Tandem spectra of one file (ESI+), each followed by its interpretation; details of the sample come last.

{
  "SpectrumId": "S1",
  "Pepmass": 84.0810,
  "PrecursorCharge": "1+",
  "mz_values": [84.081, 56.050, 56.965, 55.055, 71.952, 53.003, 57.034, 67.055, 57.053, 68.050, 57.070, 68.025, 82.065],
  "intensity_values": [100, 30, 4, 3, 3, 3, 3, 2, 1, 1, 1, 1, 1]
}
The ion is C5H10N+. Observed at 0.0 min.
Fragment ions: m/z 55.055 C4H7+ (CH3N lost); m/z 56.050 C3H6N+ (C2H4 lost); m/z 67.055 C5H7+ (NH3 lost); m/z 84.081 precursor

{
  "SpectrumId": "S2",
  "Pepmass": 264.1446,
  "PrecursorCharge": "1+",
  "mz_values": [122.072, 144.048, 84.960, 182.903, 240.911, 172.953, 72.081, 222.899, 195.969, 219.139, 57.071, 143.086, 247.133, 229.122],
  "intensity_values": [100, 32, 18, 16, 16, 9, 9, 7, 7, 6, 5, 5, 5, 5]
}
Not annotated. Observed at 0.1 min.

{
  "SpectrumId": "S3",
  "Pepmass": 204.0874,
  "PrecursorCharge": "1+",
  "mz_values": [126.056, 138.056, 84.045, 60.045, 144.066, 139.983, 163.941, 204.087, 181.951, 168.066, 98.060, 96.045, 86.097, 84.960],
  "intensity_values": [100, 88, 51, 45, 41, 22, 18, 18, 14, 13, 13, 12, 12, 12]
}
The ion is C8H14NO5+. Observed at 0.1 min.
Fragment ions: m/z 60.045 C2H6NO+; m/z 84.045 C4H6NO+; m/z 86.097 C5H12N+; m/z 96.045 C5H6NO+; m/z 98.060 C5H8NO+; m/z 126.056 C6H8NO2+ (C2H6O3 lost); m/z 138.056 C7H8NO2+ (CH6O3 lost); m/z 144.066 C6H10NO3+ (C2H4O2 lost); m/z 168.066 C8H10NO3+ (2 H2O lost); m/z 204.087 precursor

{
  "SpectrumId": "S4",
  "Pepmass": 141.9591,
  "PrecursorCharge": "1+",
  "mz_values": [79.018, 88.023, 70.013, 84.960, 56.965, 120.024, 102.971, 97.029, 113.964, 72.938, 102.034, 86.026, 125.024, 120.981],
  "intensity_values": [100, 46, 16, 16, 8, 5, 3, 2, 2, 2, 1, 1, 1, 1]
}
No confident match or formula. Observed at 0.1 min.

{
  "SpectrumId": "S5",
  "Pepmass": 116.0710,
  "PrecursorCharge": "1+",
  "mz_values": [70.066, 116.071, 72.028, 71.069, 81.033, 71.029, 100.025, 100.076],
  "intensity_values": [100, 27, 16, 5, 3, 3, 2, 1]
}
The ion is C5H10NO2+. Class: Carboxylic acids and derivatives. May be an in-source fragment. Observed at 0.2 min.
Fragment ions: m/z 70.066 C4H8N+ (CH2O2 lost); m/z 116.071 precursor

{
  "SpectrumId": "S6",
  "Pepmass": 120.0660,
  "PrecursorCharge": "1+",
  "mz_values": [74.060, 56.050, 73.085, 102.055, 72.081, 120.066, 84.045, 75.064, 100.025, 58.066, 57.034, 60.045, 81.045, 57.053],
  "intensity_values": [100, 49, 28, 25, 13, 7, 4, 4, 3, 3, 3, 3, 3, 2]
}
The ion is C4H10NO3+. Class: Carboxylic acids and derivatives. Observed at 0.3 min.
Fragment ions: m/z 56.050 C3H6N+ (CH2O2 + H2O lost); m/z 74.060 C3H8NO+ (CH2O2 lost); m/z 102.055 C4H8NO2+ (H2O lost); m/z 120.066 precursor

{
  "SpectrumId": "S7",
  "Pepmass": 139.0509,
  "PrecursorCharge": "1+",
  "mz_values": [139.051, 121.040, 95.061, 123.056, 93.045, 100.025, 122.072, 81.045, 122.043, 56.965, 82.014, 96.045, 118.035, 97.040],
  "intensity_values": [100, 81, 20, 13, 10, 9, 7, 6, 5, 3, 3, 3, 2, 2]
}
Tentative: Urocanic acid (C6H6N2O2, [M+H]+), O=C(O)C=Cc1c[nH]cn1, or a close isomer. Class: Organoheterocyclic compounds > Azoles. Observed at 0.3 min.
Fragment ions: m/z 93.045 C5H5N2+ (CH2O2 lost); m/z 95.061 C5H7N2+ (CO2 lost); m/z 97.040 C4H5N2O+ (C2H2O lost); m/z 121.040 C6H5N2O+ (H2O lost); m/z 139.051 precursor

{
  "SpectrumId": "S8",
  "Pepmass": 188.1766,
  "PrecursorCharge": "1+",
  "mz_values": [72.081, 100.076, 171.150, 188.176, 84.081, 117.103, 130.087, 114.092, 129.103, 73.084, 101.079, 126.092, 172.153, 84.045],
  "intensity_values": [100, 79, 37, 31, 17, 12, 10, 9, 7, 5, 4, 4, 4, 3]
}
Putatively N1-Acetylspermidine (C9H21N3O, [M+H]+): CC(=O)NCCCNCCCCN. (Organic acids and derivatives > Carboximidic acids and derivatives). Observed at 0.3 min.
Fragment ions: m/z 72.081 C4H10N+ (piece *CCCCN); m/z 84.081 C5H10N+; m/z 100.076 C5H10NO+ (piece *CCCNC(C)=O); m/z 114.092 C6H12NO+ (C3H10N2 lost); m/z 117.103 C5H13N2O+ (piece *NCCCNC(C)=O); m/z 129.103 C6H13N2O+ (piece *CNCCCNC(C)=O); m/z 171.150 C9H19N2O+ (NH3 lost); m/z 188.176 precursor

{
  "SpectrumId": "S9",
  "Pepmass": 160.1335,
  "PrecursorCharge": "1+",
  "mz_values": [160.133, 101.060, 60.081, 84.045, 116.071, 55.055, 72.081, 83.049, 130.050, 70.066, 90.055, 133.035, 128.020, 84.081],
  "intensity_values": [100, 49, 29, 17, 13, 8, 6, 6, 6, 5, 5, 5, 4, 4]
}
The ion is C8H18NO2+. Observed at 0.3 min.
Fragment ions: m/z 55.055 C4H7+; m/z 60.081 C3H10N+; m/z 70.066 C4H8N+ (C4H10O2 lost); m/z 72.081 C4H10N+ (C4H8O2 lost); m/z 83.049 C5H7O+ (C3H11NO lost); m/z 84.045 C4H6NO+ (C4H12O lost); m/z 84.081 C5H10N+ (C3H8O2 lost); m/z 90.055 C3H8NO2+ (C5H10 lost); m/z 101.060 C5H9O2+ (C3H9N lost); m/z 116.071 C5H10NO2+ (C3H8 lost); m/z 160.133 precursor

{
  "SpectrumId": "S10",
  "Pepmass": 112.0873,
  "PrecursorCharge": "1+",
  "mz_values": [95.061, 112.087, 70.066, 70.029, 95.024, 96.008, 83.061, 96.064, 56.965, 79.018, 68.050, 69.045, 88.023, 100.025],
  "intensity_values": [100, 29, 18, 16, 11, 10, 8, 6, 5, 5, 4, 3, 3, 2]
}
The ion is C5H10N3+. Class: Organonitrogen compounds. May be an in-source fragment. Observed at 0.3 min.
Fragment ions: m/z 70.066 C4H8N+ (CH2N2 lost); m/z 83.061 C4H7N2+ (CH3N lost); m/z 95.061 C5H7N2+ (NH3 lost); m/z 112.087 precursor

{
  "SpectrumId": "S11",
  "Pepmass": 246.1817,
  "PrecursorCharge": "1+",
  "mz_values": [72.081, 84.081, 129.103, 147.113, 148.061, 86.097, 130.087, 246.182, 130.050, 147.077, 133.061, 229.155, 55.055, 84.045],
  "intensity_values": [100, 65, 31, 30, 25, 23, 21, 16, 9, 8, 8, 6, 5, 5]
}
Level 3: related to the [M+H]+ ion of Lysyl-Isoleucine, CCC(C)C(NC(=O)C(N)CCCCN)C(=O)O, with -CH2 (-14.0157 Da). (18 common, 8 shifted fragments) Likely C11H23N3O3, observed as [M+H]+. Likely change: one CH2 fewer (demethylated form or lower homolog). Treat the relationship as a lead only. Observed at 0.3 min.
Fragment ions: m/z 55.055 C4H7+; m/z 72.081 C4H10N+; m/z 84.045 C4H6NO+; m/z 84.081 C5H10N+; m/z 86.097 C5H12N+; m/z 129.103 C6H13N2O+; m/z 130.050 C5H8NO3+; m/z 130.087 C6H12NO2+; m/z 133.061 C4H9N2O3+; m/z 147.077 C5H11N2O3+ (C6H13N lost); m/z 147.113 C6H15N2O2+ (C5H9NO lost); m/z 229.155 C11H21N2O3+ (NH3 lost); m/z 246.182 precursor

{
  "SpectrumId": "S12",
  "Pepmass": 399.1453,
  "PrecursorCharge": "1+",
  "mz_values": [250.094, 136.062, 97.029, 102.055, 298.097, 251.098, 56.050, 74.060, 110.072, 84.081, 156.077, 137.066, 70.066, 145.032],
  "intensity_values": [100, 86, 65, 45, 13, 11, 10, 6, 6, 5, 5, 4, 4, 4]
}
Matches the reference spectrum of S-adenosyl-L-methionine. Formula C15H22N6O5S, ion [M+H]+, structure C[S+](CCC(N)C(=O)[O-])CC1OC(n2cnc3c(N)ncnc32)C(O)C1O. No standard was run, so an isomer is possible. Compound class: Nucleosides, nucleotides, and analogues / 5-deoxyribonucleosides. Observed at 0.3 min.
Fragment ions: m/z 56.050 C3H6N+; m/z 74.060 C3H8NO+; m/z 97.029 C5H5O2+; m/z 102.055 C4H8NO2+; m/z 136.062 C5H6N5+ protonated adenine; m/z 145.032 C6H9O2S+; m/z 250.094 C10H12N5O3+ (piece *CC1OC(n2cnc3c(N)ncnc32)C(O)C1O); m/z 298.097 C11H16N5O3S+

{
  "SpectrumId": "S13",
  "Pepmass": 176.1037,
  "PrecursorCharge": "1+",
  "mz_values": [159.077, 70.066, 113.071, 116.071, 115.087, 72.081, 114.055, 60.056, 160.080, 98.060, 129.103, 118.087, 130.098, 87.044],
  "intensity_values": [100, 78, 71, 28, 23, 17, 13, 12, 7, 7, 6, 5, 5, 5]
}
Level 2: Citrulline | C6H13N3O3 | [M+H]+ | NC(=O)NCCCC(N)C(=O)O. Compound class: Organic acids and derivatives > Carboxylic acids and derivatives. Observed at 0.4 min.
Fragment ions: m/z 70.066 C4H8N+; m/z 113.071 C5H9N2O+ (CH5NO2 lost); m/z 114.055 C5H8NO2+ (CH6N2O lost); m/z 115.087 C5H11N2O+ (CH3NO2 lost); m/z 116.071 C5H10NO2+ (piece *CCCC(N)C(=O)O); m/z 130.098 C5H12N3O+ (CH2O2 lost); m/z 159.077 C6H11N2O3+ (NH3 lost)

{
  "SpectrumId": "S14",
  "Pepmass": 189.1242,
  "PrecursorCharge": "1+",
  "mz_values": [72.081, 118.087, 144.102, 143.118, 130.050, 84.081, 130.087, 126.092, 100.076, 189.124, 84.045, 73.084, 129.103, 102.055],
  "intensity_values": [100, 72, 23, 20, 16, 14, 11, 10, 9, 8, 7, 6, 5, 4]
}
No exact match. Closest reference: Gly-Val, CC(C)C(NC(=O)CN)C(=O)O ([M+H]+ 175.1077), shifted by +14.0157 (+CH2). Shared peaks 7, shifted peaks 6. Likely C8H16N2O3, observed as [M+H]+. Treat the relationship as a lead only. Observed at 0.4 min.
Fragment ions: m/z 72.081 C4H10N+; m/z 84.045 C4H6NO+; m/z 84.081 C5H10N+; m/z 118.087 C5H12NO2+ (C3H5NO lost); m/z 129.103 C6H13N2O+ (C2H4O2 lost); m/z 130.087 C6H12NO2+ (C2H5NO lost); m/z 143.118 C7H15N2O+ (CH2O2 lost); m/z 144.102 C7H14NO2+ (CH3NO lost); m/z 189.124 precursor

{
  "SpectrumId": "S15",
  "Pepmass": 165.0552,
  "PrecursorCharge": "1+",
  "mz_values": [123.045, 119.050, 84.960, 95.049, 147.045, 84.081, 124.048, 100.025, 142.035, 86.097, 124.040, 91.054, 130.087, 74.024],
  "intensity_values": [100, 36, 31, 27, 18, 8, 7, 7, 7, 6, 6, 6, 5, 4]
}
The ion is C9H9O3+. Observed at 0.4 min.
Fragment ions: m/z 91.054 C7H7+ (C2H2O3 lost); m/z 95.049 C6H7O+ (C3H2O2 lost); m/z 119.050 C8H7O+ (CH2O2 lost); m/z 123.045 C7H7O2+ (C2H2O lost); m/z 147.045 C9H7O2+ (H2O lost)

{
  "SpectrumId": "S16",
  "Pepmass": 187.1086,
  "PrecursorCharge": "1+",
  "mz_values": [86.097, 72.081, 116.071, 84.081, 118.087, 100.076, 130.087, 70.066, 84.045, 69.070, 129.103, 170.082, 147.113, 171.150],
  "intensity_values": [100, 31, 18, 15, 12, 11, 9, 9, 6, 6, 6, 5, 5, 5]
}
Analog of gamma-Glutamyl-2-aminobutyric acid (CCC(NC(=O)CCC(N)C(=O)O)C(=O)O); mass difference -46.0055, -CH2O2. 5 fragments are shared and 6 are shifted. Likely C8H14N2O3, observed as [M+H]+. The formula is firmer than the structure. Observed at 0.4 min.
Fragment ions: m/z 69.070 C5H9+; m/z 70.066 C4H8N+; m/z 72.081 C4H10N+; m/z 84.045 C4H6NO+; m/z 84.081 C5H10N+; m/z 86.097 C5H12N+; m/z 116.071 C5H10NO2+ (C3H5NO lost); m/z 118.087 C5H12NO2+ (C3H3NO lost)

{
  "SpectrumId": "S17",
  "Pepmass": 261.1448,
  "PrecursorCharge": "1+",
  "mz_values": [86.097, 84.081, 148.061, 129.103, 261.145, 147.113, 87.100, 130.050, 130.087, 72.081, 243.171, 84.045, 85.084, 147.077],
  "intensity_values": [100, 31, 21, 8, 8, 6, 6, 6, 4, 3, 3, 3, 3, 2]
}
[M+H]+, C11H20N2O5, CC(C)CC(N)C(=O)NC(CCC(=O)O)C(=O)O, Leu-Glu [level 2] No standard was run, so an isomer is possible. Class: Organic acids and derivatives > Carboxylic acids and derivatives. Observed at 0.4 min.
Fragment ions: m/z 72.081 C4H10N+; m/z 84.045 C4H6NO+; m/z 84.081 C5H10N+; m/z 86.097 C5H12N+; m/z 129.103 C6H13N2O+; m/z 130.050 C5H8NO3+; m/z 130.087 C6H12NO2+; m/z 147.077 C5H11N2O3+; m/z 147.113 C6H15N2O2+; m/z 148.061 C5H10NO4+; m/z 261.145 precursor

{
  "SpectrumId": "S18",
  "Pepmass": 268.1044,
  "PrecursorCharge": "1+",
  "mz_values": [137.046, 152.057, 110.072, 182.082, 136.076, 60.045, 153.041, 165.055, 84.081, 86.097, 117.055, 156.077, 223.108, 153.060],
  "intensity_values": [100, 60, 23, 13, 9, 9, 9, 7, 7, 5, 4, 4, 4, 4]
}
C10H14N5O4+; most likely C10H13N5O4 as [M+H]+. No structure assigned. Class: Purine nucleosides. Observed at 0.4 min.
Ranked candidates for C10H13N5O4 [M+H]+: 2'-Deoxyguanosine, N=c1nc(O)c2ncn(C3CC(O)C(CO)O3)c2[nH]1 (0.14); none of these (0.86)
Fragment ions: m/z 60.045 C2H6NO+; m/z 84.081 C5H10N+; m/z 110.072 C5H8N3+; m/z 117.055 C5H9O3+; m/z 136.076 C8H10NO+; m/z 137.046 C5H5N4O+; m/z 152.057 C5H6N5O+; m/z 153.041 C5H5N4O2+; m/z 156.077 C6H10N3O2+

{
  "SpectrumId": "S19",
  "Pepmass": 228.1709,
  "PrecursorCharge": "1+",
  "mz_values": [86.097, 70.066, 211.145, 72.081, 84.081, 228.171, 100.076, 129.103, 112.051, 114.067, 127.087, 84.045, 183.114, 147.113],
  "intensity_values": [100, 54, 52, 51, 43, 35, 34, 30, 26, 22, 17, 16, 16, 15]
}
Tentative composition C11H22N3O2+. Observed at 0.4 min.
Fragment ions: m/z 70.066 C4H8N+; m/z 72.081 C4H10N+; m/z 84.045 C4H6NO+; m/z 84.081 C5H10N+; m/z 86.097 C5H12N+; m/z 100.076 C5H10NO+; m/z 112.051 C4H6N3O+; m/z 114.067 C4H8N3O+; m/z 127.087 C6H11N2O+; m/z 129.103 C6H13N2O+ (C5H9NO lost); m/z 147.113 C6H15N2O2+ (C5H7N lost); m/z 183.114 C9H15N2O2+ (C2H7N lost); m/z 211.145 C11H19N2O2+ (NH3 lost); m/z 228.171 precursor

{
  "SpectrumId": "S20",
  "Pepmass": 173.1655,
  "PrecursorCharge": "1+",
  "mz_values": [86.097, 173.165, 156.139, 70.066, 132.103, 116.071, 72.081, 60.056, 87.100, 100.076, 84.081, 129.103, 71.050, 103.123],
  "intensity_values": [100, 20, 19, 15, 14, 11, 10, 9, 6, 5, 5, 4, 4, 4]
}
C9H21N2O+; most likely C9H20N2O as [M+H]+. No structure assigned. Class: Carboximidic acids and derivatives. Observed at 0.5 min.
Fragment ions: m/z 70.066 C4H8N+; m/z 72.081 C4H10N+; m/z 84.081 C5H10N+ (C4H11NO lost); m/z 86.097 C5H12N+ (C4H9NO lost); m/z 100.076 C5H10NO+ (C4H11N lost); m/z 129.103 C6H13N2O+ (C3H8 lost); m/z 156.139 C9H18NO+ (NH3 lost); m/z 173.165 precursor

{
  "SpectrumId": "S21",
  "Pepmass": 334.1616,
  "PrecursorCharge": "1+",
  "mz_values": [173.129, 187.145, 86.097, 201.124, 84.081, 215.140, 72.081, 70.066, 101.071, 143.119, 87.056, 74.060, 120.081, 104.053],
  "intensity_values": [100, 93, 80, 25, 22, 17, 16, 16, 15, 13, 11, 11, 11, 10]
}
C13H24N3O7+; most likely C13H23N3O7 as [M+H]+. No structure assigned. Observed at 0.5 min.
Fragment ions: m/z 70.066 C4H8N+; m/z 72.081 C4H10N+; m/z 74.060 C3H8NO+; m/z 84.081 C5H10N+; m/z 86.097 C5H12N+; m/z 87.056 C3H7N2O+; m/z 101.071 C4H9N2O+; m/z 120.081 C8H10N+; m/z 143.119 C7H15N2O+; m/z 173.129 C8H17N2O2+; m/z 187.145 C9H19N2O2+; m/z 201.124 C9H17N2O3+; m/z 215.140 C10H19N2O3+

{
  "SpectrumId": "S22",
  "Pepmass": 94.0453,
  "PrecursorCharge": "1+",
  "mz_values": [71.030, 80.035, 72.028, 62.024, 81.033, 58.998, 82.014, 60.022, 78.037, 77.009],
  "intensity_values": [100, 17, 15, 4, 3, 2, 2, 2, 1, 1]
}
No confident match or formula. Observed at 0.5 min.

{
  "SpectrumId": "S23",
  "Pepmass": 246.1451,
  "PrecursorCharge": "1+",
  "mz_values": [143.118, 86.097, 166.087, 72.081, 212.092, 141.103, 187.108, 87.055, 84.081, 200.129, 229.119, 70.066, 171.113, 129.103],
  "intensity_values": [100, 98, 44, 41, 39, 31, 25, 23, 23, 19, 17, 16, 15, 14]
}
C10H20N3O4+; most likely C10H19N3O4 as [M+H]+. No structure assigned. Class: Carboxylic acids and derivatives. Observed at 0.5 min.
Fragment ions: m/z 70.066 C4H8N+; m/z 72.081 C4H10N+; m/z 84.081 C5H10N+; m/z 86.097 C5H12N+; m/z 87.055 C3H7N2O+; m/z 129.103 C6H13N2O+; m/z 141.103 C7H13N2O+; m/z 143.118 C7H15N2O+; m/z 166.087 C9H12NO2+ (CH8N2O2 lost); m/z 171.113 C8H15N2O2+ (C2H5NO2 lost); m/z 187.108 C8H15N2O3+ (C2H5NO lost); m/z 229.119 C10H17N2O4+ (NH3 lost)

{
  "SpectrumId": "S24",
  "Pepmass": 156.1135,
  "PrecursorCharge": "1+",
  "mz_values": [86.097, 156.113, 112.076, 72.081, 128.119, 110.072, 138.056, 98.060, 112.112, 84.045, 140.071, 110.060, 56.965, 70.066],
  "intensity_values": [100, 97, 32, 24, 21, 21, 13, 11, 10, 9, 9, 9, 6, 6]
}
The ion is C7H14N3O+. Observed at 0.6 min.
Fragment ions: m/z 70.066 C4H8N+ (C3H6N2O lost); m/z 72.081 C4H10N+ (C3H4N2O lost); m/z 84.045 C4H6NO+ (C3H8N2 lost); m/z 86.097 C5H12N+ (C2H2N2O lost); m/z 98.060 C5H8NO+ (C2H6N2 lost); m/z 110.060 C6H8NO+ (CH6N2 lost); m/z 110.072 C5H8N3+ (C2H6O lost); m/z 112.076 C6H10NO+ (CH4N2 lost); m/z 128.119 C6H14N3+ (CO lost); m/z 156.113 precursor

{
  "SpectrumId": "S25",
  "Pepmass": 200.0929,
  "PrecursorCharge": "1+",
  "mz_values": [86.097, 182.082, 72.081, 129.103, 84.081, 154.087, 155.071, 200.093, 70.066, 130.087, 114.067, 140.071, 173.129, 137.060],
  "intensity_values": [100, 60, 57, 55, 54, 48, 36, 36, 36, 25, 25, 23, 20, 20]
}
The ion is C9H14NO4+. Observed at 0.6 min.
Fragment ions: m/z 70.066 C4H8N+; m/z 72.081 C4H10N+; m/z 84.081 C5H10N+; m/z 86.097 C5H12N+; m/z 130.087 C6H12NO2+ (C3H2O2 lost); m/z 137.060 C8H9O2+ (CH5NO2 lost); m/z 140.071 C7H10NO2+ (C2H4O2 lost); m/z 154.087 C8H12NO2+ (CH2O2 lost); m/z 155.071 C8H11O3+ (CH3NO lost); m/z 182.082 C9H12NO3+ (H2O lost); m/z 200.093 precursor

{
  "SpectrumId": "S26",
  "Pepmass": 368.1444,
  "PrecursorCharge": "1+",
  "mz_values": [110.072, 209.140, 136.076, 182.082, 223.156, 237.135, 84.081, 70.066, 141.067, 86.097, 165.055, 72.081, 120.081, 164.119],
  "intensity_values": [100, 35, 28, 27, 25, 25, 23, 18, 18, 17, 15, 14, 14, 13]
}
C16H22N3O7+; most likely C16H21N3O7 as [M+H]+. No structure assigned. Observed at 0.6 min.
Fragment ions: m/z 70.066 C4H8N+; m/z 72.081 C4H10N+; m/z 84.081 C5H10N+; m/z 86.097 C5H12N+; m/z 110.072 C5H8N3+; m/z 120.081 C8H10N+; m/z 136.076 C8H10NO+; m/z 141.067 C6H9N2O2+; m/z 164.119 C9H14N3+; m/z 165.055 C9H9O3+; m/z 182.082 C9H12NO3+

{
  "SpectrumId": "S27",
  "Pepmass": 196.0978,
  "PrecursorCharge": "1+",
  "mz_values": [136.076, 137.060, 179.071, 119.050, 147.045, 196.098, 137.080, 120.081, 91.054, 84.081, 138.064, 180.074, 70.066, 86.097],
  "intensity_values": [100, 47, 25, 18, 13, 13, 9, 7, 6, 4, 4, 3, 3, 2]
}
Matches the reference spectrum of Tyrosine methyl ester. Formula C10H13NO3, ion [M+H]+, structure c1cc(CC(N)C(=O)OC)ccc1O. Belongs to Organic acids and derivatives > Carboxylic acids and derivatives. Observed at 0.7 min.
Fragment ions: m/z 91.054 C7H7+ benzyl/tropylium; m/z 119.050 C8H7O+ (C2H7NO2 lost); m/z 136.076 C8H10NO+ tyrosine immonium; m/z 137.060 C8H9O2+ (C2H5NO lost); m/z 147.045 C9H7O2+ (CH7NO lost); m/z 179.071 C10H11O3+ (NH3 lost); m/z 196.098 precursor

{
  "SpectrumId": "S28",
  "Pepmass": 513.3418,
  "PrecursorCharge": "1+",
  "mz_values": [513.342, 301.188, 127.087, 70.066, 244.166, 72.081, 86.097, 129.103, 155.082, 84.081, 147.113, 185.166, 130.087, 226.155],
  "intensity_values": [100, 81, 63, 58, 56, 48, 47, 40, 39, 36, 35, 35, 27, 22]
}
C24H45N6O6+; most likely C24H44N6O6 as [M+H]+. No structure assigned. Class: Polypeptides. Observed at 0.7 min.
Fragment ions: m/z 70.066 C4H8N+; m/z 72.081 C4H10N+; m/z 84.081 C5H10N+; m/z 86.097 C5H12N+; m/z 127.087 C6H11N2O+; m/z 129.103 C6H13N2O+; m/z 130.087 C6H12NO2+; m/z 147.113 C6H15N2O2+; m/z 155.082 C7H11N2O2+; m/z 185.166 C10H21N2O+; m/z 226.155 C11H20N3O2+; m/z 244.166 C11H22N3O3+; m/z 301.188 C13H25N4O4+; m/z 513.342 precursor

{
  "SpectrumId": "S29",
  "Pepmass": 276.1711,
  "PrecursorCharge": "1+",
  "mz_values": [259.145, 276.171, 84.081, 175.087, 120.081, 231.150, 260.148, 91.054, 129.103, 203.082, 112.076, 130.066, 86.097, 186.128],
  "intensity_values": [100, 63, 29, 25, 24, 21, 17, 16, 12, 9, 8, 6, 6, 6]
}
The ion is C15H22N3O2+. Class: Carboxylic acids and derivatives. Observed at 0.7 min.
Ranked candidates for C15H21N3O2 [M+H]+: 3-(4-aminobutyl)-6-benzylpiperazine-2,5-dione, NCCCCC1NC(=O)C(Cc2ccccc2)NC1=O (0.41); none of these (0.59)
Fragment ions: m/z 84.081 C5H10N+; m/z 86.097 C5H12N+; m/z 91.054 C7H7+; m/z 112.076 C6H10NO+; m/z 120.081 C8H10N+; m/z 129.103 C6H13N2O+; m/z 130.066 C9H8N+; m/z 175.087 C10H11N2O+; m/z 186.128 C13H16N+ (C2H6N2O2 lost); m/z 203.082 C11H11N2O2+ (C4H11N lost); m/z 231.150 C14H19N2O+ (CH3NO lost); m/z 259.145 C15H19N2O2+ (NH3 lost); m/z 276.171 precursor

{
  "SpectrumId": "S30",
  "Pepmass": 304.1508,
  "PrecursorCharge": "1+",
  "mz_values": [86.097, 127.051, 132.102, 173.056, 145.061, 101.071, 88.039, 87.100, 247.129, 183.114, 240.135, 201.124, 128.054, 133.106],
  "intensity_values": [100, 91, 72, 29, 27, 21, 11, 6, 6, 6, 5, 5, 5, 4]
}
C12H22N3O6+; most likely C12H21N3O6 as [M+H]+. No structure assigned. Observed at 0.7 min.
Ranked candidates for C12H21N3O6 [M+H]+: Gly-Asp-Leu, CC(C)CC(NC(=O)C(CC(=O)O)NC(=O)CN)C(=O)O (0.11); Gly-Asp-Ile, CCC(C)C(NC(=O)C(CC(=O)O)NC(=O)CN)C(=O)O (0.11); none of these (0.78)
Fragment ions: m/z 86.097 C5H12N+; m/z 88.039 C3H6NO2+; m/z 101.071 C4H9N2O+; m/z 127.051 C5H7N2O2+; m/z 132.102 C6H14NO2+; m/z 145.061 C5H9N2O3+; m/z 173.056 C6H9N2O4+; m/z 183.114 C9H15N2O2+; m/z 201.124 C9H17N2O3+; m/z 240.135 C11H18N3O3+ (CH2O2 + H2O lost); m/z 247.129 C10H19N2O5+ (C2H3NO lost)

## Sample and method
Species: Mus musculus
Mass spectrometer: Q-Exactive
Material: feces
Genotype: Apoe knockout
Title: ApoEKO IHC mousegut
Repository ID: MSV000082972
